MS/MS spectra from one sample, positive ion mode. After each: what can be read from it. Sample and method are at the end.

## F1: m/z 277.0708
139.0392  999 "C7H7O3+"
84.9599  381
277.0706  281 "C14H13O6+ precursor"
230.9570  266
212.9467  225
231.0658  79 "C13H11O4+ (CH2O2 lost)"
163.0387  67 "C9H7O3+"
Result: Ion formula C14H13O6+; adduct and structure open. Likely class: Benzopyrans. Confidence 1.00. It comes off at 13.2 min.

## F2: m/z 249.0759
249.0760  999 "C13H13O5+ precursor"
203.0706  461 "C12H11O3+ (CH2O2 lost)"
189.0550  258 "C11H9O3+ (C2H4O2 lost)"
190.0620  196 "C11H10O3+•"
84.9600  168
202.9615  166
231.0652  127 "C13H11O4+ (H2O lost)"
161.0599  126 "C10H9O2+ (C3H4O3 lost)"
184.9514  98
139.0394  40 "C7H7O3+"
150.0309  34
163.0386  30 "C9H7O3+ (C4H6O2 lost)"
104.0669  25
68.9972  21 "C3HO2+"
Result: C13H13O5+; most likely C13H12O5 as [M+H]+. No structure assigned. Confidence 0.98. It comes off at 8.6 min.

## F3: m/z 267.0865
139.0391  999 "C7H7O3+"
267.0868  659 "C13H15O6+ precursor"
249.0759  325 "C13H13O5+ (H2O lost)"
231.0659  205 "C13H11O4+ (2 H2O lost)"
111.0441  165 "C6H7O2+"
203.0700  94 "C12H11O3+ (CH2O2 + H2O lost)"
83.0494  90 "C5H7O+"
67.0545  82 "C5H7+"
123.0443  69 "C7H7O2+"
55.0183  46 "C3H3O+"
151.0388  45 "C8H7O3+"
93.0337  45 "C6H5O+"
Result: Ion formula C13H15O6+; adduct and structure open. Confidence 1.00. It comes off at 6.6 min.

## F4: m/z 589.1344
285.0761  999 "C16H13O5+"
153.0184  941 "C7H5O4+"
191.0344  857 "C10H7O4+"
123.0443  672 "C7H7O2+"
589.1315  346 "C31H25O12+ precursor"
437.1235  345 "C24H21O8+"
419.1122  336 "C24H19O7+"
147.0444  294 "C9H7O2+"
163.0390  270 "C9H7O3+"
343.0810  214 "C18H15O7+"
153.0294  118
135.0438  100 "C8H7O2+"
79.0180  94 "C5H3O+"
243.0653  92 "C14H11O4+"
197.0605  78 "C13H9O2+"
297.0757  74 "C17H13O5+"
310.2719  64
Result: C31H25O12+; most likely C31H24O12 as [M+H]+. No structure assigned. Likely class: Flavonoids. Confidence 0.99. It comes off at 15.8 min.

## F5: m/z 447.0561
277.0345  999 "C13H9O7+"
447.0587  340 "C20H15O12+ precursor"
259.0245  292 "C13H7O6+"
303.0136  257
231.0288  234 "C12H7O5+"
127.0390  72 "C6H7O3+"
203.0343  59 "C11H7O4+"
213.0187  58
187.0410  56
385.0565  55 "C19H13O9+ (CH2O3 lost)"
216.0377  44
160.8244  44
81.0338  43 "C5H5O+"
109.0288  43 "C6H5O2+"
Result: Ion formula C20H15O12+; adduct and structure open. Likely class: Tannins. Confidence 0.99. It comes off at 6.4 min.

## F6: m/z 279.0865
163.0393  999 "C9H7O3+"
139.0392  923 "C7H7O3+"
279.0878  350 "C14H15O6+ precursor"
149.0238  337 "C8H5O3+"
191.0710  306 "C11H11O3+ (C3H4O3 lost)"
237.0762  55 "C12H13O5+ (C2H2O lost)"
111.0080  55 "C5H3O3+"
153.0182  54 "C7H5O4+"
68.9977  48 "C3HO2+"
121.0278  47 "C7H5O2+"
Result: planchol A, CC12OC(=O)CC1C1Oc3cc(O)cc(O)c3CC1O2; C14H14O6, [M+H]+. No standard was run. Likely class: Benzopyrans. Confidence 0.97. It comes off at 6.0 min.
Candidates for C14H14O6 [M+H]+, with the chance of each: 97% planchol A, CC12OC(=O)CC1C1Oc3cc(O)cc(O)c3CC1O2; 3% not listed

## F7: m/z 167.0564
167.0566  999 "C6H7N4O2+ precursor"
124.0508  489 "C5H6N3O+ (HNCO lost)"
84.9599  201
142.0613  106
150.0300  70 "C6H4N3O2+ (NH3 lost)"
96.0558  35 "C4H6N3+ (C2HNO2 lost)"
102.9705  27
69.0449  26 "C3H5N2+ (C3H2N2O2 lost)"
55.0294  22 "C2H3N2+"
Result: C6H7N4O2+; most likely C6H6N4O2 as [M+H]+. No structure assigned. Likely class: Imidazopyrimidines. Confidence 1.00. It comes off at 4.5 min.
Candidates for C6H6N4O2 [M+H]+, with the chance of each: 26% 7-methylxanthine, Cn1cnc2nc(O)nc(O)c21; 9% 8-Methylxanthine, Cc1nc2[nH]c(=O)[nH]c(=O)c2[nH]1; 5% 9-Methylxanthine, Cn1cnc2c(=O)[nH]c(=O)[nH]c21; 3% 5-amino-3-methylimidazo[4,5-d][1,3]oxazin-7-one, Cn1cnc2c(=O)oc(N)nc21; 57% not listed

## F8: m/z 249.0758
139.0394  999 "C7H7O3+"
231.0654  958 "C13H11O4+ (H2O lost)"
111.0443  785 "C6H7O2+"
123.0443  684 "C7H7O2+"
249.0762  520 "C13H13O5+ precursor"
203.0705  429 "C12H11O3+ (CH2O2 lost)"
202.9622  376
84.9599  309
68.9974  219 "C3HO2+"
184.9515  204
55.0183  107 "C3H3O+"
67.0546  91 "C5H7+"
163.0763  65 "C10H11O2+ (C3H2O3 lost)"
147.0442  63 "C9H7O2+"
105.0699  60 "C8H9+"
91.0545  53 "C7H7+"
225.0927  50
161.0588  49
Result: C13H13O5+; most likely C13H12O5 as [M+H]+. No structure assigned. Confidence 0.99. It comes off at 11.1 min.
Candidates for C13H12O5 [M+H]+, with the chance of each: 35% xanthocerin, CC1=CC(=O)OC2Cc3c(O)cc(O)cc3OC12; 65% not listed

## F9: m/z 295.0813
139.0392  999 "C7H7O3+"
295.0815  642 "C14H15O7+ precursor"
277.0712  367 "C14H13O6+ (H2O lost)"
163.0391  360 "C9H7O3+"
207.0655  167
123.0443  160 "C7H7O2+"
165.0552  120 "C9H9O3+"
151.0391  63 "C8H7O3+"
95.0493  61 "C6H7O+"
85.0283  60
179.0706  52
189.0544  44
Result: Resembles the [M+H]+ spectrum of teadenol A (C=C1C=C(C(=O)O)OC2Cc3c(O)cc(O)cc3OC12, m/z 277.0707); the precursor differs by +H2O. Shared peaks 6, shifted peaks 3. That gives C14H15O7+. The scaffold is a hypothesis. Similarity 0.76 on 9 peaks. It comes off at 6.8 min.

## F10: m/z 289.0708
139.0392  999 "C7H7O3+"
289.0712  279 "C15H13O6+ precursor"
243.0661  119 "C14H11O4+ (CH2O2 lost)"
220.9349  77
163.0396  74 "C9H7O3+"
151.0393  71 "C8H7O3+"
271.0601  63 "C15H11O5+ (H2O lost)"
Result: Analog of teadenol A (C=C1C=C(C(=O)O)OC2Cc3c(O)cc(O)cc3OC12); mass difference +12.0000, +C. (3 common, 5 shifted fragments) Ion C15H13O6+, neutral C15H12O6. Treat the relationship as a lead only. It comes off at 8.2 min.

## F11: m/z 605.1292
301.0709  999 "C16H13O6+"
191.0337  971 "C10H7O4+"
153.0185  780 "C7H5O4+"
163.0393  597 "C9H7O3+"
285.0773  583 "C16H13O5+"
435.1073  529 "C24H19O8+"
123.0444  517 "C7H7O2+"
139.0387  506 "C7H7O3+"
135.0443  342 "C8H7O2+"
137.0234  263 "C7H5O3+"
147.0444  143 "C9H7O2+"
453.1219  117
143.0338  104 "C6H7O4+"
243.0657  92 "C14H11O4+"
297.0758  82 "C17H13O5+"
373.9825  66
284.0622  66
213.0542  63 "C13H9O3+"
Result: C31H25O13+; most likely C31H24O13 as [M+H]+. No structure assigned. Likely class: Flavonoids. Confidence 0.96. It comes off at 15.6 min.
Candidates for C31H24O13 [M+H]+, with the chance of each: 13% O=C1CC(c2ccc(O)c(O)c2)c2c(cc(O)c3c2OC(c2ccc(O)c(O)c2)C(OC(=O)c2cc(O)c(O)c(O)c2)C3)O1 (in silico); 4% O=C1CC(c2ccc(O)c(O)c2)c2c(O)cc3c(c2O1)CC(OC(=O)c1cc(O)c(O)c(O)c1)C(c1ccc(O)c(O)c1)O3 (in silico); 83% not listed

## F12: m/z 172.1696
172.1699  999 "C10H22NO+ precursor"
60.0448  119 "C2H6NO+"
116.1069  119 "C6H14NO+ (C4H8 lost)"
57.0703  58 "C4H9+"
63.9282  53
66.9668  52
Result: C10H22NO+; most likely C10H21NO as [M+H]+. No structure assigned. Confidence 0.93. It comes off at 17.1 min.
Candidates for C10H21NO [M+H]+, with the chance of each: 12% N,N-Dibutylacetamide, CCCCN(CCCC)C(C)=O; 88% not listed

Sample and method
Species: Camellia sinensis
Mass spectrometer: Thermo Q-Exactive Focus
Preparation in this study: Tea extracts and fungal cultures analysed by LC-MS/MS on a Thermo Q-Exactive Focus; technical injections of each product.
Run details: time: 4 years storage; material: dark tea leaves; treatment: Liubao tea; factory: Guangxi Wuzhou Maosheng Tea Industry Co. Ltd
Title: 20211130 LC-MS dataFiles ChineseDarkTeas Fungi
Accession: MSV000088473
